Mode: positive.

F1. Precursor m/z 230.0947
big peaks: m/z 127.0326 [C5H7N2S+], 124.0867 [C6H10N3+], 82.0650 [C5H8N+], 98.0973 [C6H12N+]
mid-size peaks: m/z 212.1266, 44.0506, 114.0559, 69.0555, 148.0837, 88.0382 [C3H6NO2+], 68.0492 [C4H6N+], 165.1005, 60.0806 [C3H10N+], 66.0338 [C4H4N+]
Result: The ion is C9H16N3O2S+. (p = 1.00). RT = 26.3 min

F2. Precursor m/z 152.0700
big peaks: m/z 110.0608 [C6H8NO+ (C2H2O lost)], 93.0331 [C6H5O+ (C2H5NO lost)], 152.0710 [precursor]
mid-size peaks: m/z 43.0177 [C2H3O+], 65.0385 [C5H5+ (C3H5NO2 lost)], 92.0495 [C6H6N+ (C2H4O2 lost)]
small peaks: m/z 109.0720, 109.0509, 107.0578, 96.0786
Result: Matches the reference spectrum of Acetaminophen. Formula C8H9NO2, ion [M+H]+, structure c1cc(NC(C)=O)ccc1O. Alternative with the same formula: 2-Acetamidophenol (CC(=O)Nc1ccccc1O). Belongs to Phenols. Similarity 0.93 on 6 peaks. RT = 26.3 min

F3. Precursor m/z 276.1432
big peaks: m/z 86.0970 [C5H12N+], 230.1376 [C11H20NO4+ (CH2O2 lost)], 112.0376, 212.1271 [C11H18NO3+ (CH2O2 + H2O lost)], 156.0638, 258.1341 [C12H20NO5+ (H2O lost)], 98.0966 [C6H12N+], 161.0670, 97.0281 [C5H5O2+], 44.0511
mid-size peaks: m/z 155.0827, 69.0323 [C4H5O+], 143.0537, 177.0621
Result: The ion is C12H22NO6+. (p = 0.99). RT = 26.4 min

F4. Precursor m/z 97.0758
big peaks: m/z 97.0760 [precursor], 56.0492 [C3H6N+ (C2H3N lost)], 43.0183
small peaks: m/z 70.0619
Result: The ion is C5H9N2+. (p = 0.99). RT = 28.6 min

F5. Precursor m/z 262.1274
big peaks: m/z 85.0283 [C4H5O2+], 198.1107, 60.0806 [C3H10N+], 244.1136, 103.0371, 84.0451 [C4H6NO+], 86.0955 [C5H12N+], 97.0263, 245.1022 [C11H17O6+ (NH3 lost)]
mid-size peaks: m/z 84.0820, 109.1000 [C8H13+], 57.0699 [C4H9+], 88.0745 [C4H10NO+], 216.1194
Result: Fragments are those of a acylcarnitine. Mass fits CAR 4:1;O2, C11H19NO6, as [M+H]+. RT = 29.7 min

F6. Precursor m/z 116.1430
big peaks: m/z 74.0962 [C4H12N+ (C3H6 lost)], 42.0345, 57.0335, 43.0547 [C3H7+ (C4H11N lost)], 46.0651 [C2H8N+ (C5H10 lost)]
mid-size peaks: m/z 58.0637, 46.9368, 74.0602, 70.0659
small peaks: m/z 41.0380
Result: Ion C7H18N+, likely [M+H]+ of C7H17N; structure open. Likely class: Organonitrogen compounds. (p = 0.99). RT = 29.7 min.
Ranked candidates for C7H17N [M+H]+: Tuaminoheptane, CCCCCC(C)N (44%) | N-methyl-N-propan-2-ylpropan-1-amine, CCCN(C)C(C)C (6%) | CCCN(CC)CC (4%) | something else (46%)

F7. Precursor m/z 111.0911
big peaks: m/z 70.0648 [C4H8N+ (C2H3N lost)], 111.0902 [precursor], 96.0665, 55.0539 [C4H7+ (C2H4N2 lost)], 109.0396, 43.0550 [C3H7+ (C3H4N2 lost)]
mid-size peaks: m/z 42.0334 [C2H4N+ (C4H7N lost)], 54.0345 [C3H4N+ (C3H7N lost)], 84.0805 [C5H10N+ (HCN lost)]
small peaks: m/z 70.0988, 96.1116
Result: The ion is C6H11N2+. (p = 1.00). RT = 30.0 min

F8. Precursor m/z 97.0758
big peaks: m/z 97.0760 [precursor], 56.0498 [C3H6N+ (C2H3N lost)], 42.0340 [C2H4N+ (C3H5N lost)]
mid-size peaks: m/z 53.0383 [C4H5+ (CH4N2 lost)], 82.0512, 77.0372, 81.0441 [C4H5N2+ (CH4 lost)]
small peaks: m/z 43.0173, 93.8933, 70.0644 [C4H8N+ (HCN lost)]
Result: The ion is C5H9N2+. (p = 0.99). RT = 30.6 min

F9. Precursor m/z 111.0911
big peaks: m/z 70.0659 [C4H8N+ (C2H3N lost)], 111.0908 [precursor], 43.0543 [C3H7+ (C3H4N2 lost)], 41.0387 [C3H5+ (C3H6N2 lost)]
mid-size peaks: m/z 109.0352, 55.0180, 66.0339 [C4H4N+ (C2H7N lost)], 93.0411, 43.0172
small peaks: m/z 70.1011
Result: The ion is C6H11N2+. (p = 1.00). RT = 31.0 min

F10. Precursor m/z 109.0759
big peaks: m/z 109.0759 [precursor], 41.0385 [C3H5+ (C3H4N2 lost)], 79.0536, 53.0394 [C4H5+ (C2H4N2 lost)], 66.0322, 92.0488 [C6H6N+ (NH3 lost)], 41.0258, 53.0138 [C2HN2+ (C4H8 lost)], 67.0432
mid-size peaks: m/z 54.0335 [C3H4N+ (C3H5N lost)], 80.0492 [C5H6N+ (CH3N lost)], 93.0424, 69.0454
small peaks: m/z 79.0784
Result: Ion C6H9N2+, likely [M+H]+ of C6H8N2; structure open. Likely class: Diazines. (p = 0.98). RT = 32.5 min.
Ranked candidates for C6H8N2 [M+H]+: 3,6-dimethylpyridazine, Cc1ccc(C)nn1 (8%) | 4,5-dimethylpyridazine, Cc1cnncc1C (4%) | something else (88%)

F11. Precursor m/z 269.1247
big peaks: m/z 110.0717 [C5H8N3+], 83.0860, 156.0753, 114.0564, 95.0609 [C5H7N2+]
mid-size peaks: m/z 83.0602 [C4H7N2+], 167.1018, 86.0962, 269.1284, 225.1361, 110.9016
small peaks: m/z 164.0831
Result: [M+H]+ of C11H16N4O4. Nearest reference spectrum N-Acetyl-L-carnosine, CC(=O)NCCC(=O)NC(Cc1cnc[nH]1)C(=O)O; the fit is partial, so an isomer is as likely. Belongs to Organic acids and derivatives > Peptidomimetics. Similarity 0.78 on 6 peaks. RT = 32.8 min

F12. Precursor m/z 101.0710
big peaks: m/z 56.0499 [C3H6N+ (CH3NO lost)], 84.0438 [C4H6NO+ (NH3 lost)], 41.0391 [C3H5+ (CH4N2O lost)]
mid-size peaks: m/z 45.0529
small peaks: m/z 73.0751 [C3H9N2+ (CO lost)], 72.0796
Result: The ion is C4H9N2O+. (p = 1.00). RT = 33.2 min

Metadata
Source: Homo sapiens
MS platform: 6545 Q-TOF LC/MS
Dose: 2 uL injection
Title: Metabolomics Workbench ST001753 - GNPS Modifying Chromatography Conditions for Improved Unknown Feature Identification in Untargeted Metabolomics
Keywords: GNPS
